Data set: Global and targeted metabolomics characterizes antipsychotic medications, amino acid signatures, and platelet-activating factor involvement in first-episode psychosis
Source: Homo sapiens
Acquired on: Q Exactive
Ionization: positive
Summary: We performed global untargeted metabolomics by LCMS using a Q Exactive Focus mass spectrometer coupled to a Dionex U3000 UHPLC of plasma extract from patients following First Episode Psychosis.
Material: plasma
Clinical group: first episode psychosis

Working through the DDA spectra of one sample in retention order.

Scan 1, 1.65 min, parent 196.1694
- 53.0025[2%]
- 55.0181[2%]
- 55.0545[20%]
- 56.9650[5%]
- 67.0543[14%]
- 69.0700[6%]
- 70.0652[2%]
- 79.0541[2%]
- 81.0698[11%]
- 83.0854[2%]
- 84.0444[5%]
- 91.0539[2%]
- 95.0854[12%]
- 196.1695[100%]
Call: Likely formula C12H21NO ([M+H]+, ion C12H22NO+). Confidence 0.74.
Candidates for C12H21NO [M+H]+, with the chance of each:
5-[(E)-oct-1-enyl]pyrrolidin-2-one, CCCCCCC=CC1CCC(=O)N1: 16%
none of these: 84%

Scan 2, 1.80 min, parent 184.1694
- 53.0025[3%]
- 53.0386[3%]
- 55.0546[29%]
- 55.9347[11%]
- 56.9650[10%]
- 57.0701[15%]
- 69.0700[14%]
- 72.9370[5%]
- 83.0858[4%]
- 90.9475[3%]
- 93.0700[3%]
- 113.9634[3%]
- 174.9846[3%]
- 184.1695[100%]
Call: The ion is C11H22NO+. Confidence 0.98.

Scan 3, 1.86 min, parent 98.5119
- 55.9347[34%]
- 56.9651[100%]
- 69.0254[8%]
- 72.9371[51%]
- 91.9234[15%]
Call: Unknown.

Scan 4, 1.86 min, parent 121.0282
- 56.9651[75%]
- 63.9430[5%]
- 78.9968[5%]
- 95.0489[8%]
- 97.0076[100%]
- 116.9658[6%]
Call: Unassigned.

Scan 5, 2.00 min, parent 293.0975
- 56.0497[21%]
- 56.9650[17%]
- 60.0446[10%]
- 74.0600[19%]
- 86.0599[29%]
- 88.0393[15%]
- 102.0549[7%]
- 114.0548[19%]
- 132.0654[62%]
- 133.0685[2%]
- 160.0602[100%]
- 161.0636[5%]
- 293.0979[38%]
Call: EDTA, C10H16N2O8, [M+H]+, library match (level 2). SMILES O=C(O)CN(CCN(CC(=O)O)CC(=O)O)CC(=O)O. Belongs to Organic acids and derivatives > Carboxylic acids and derivatives.
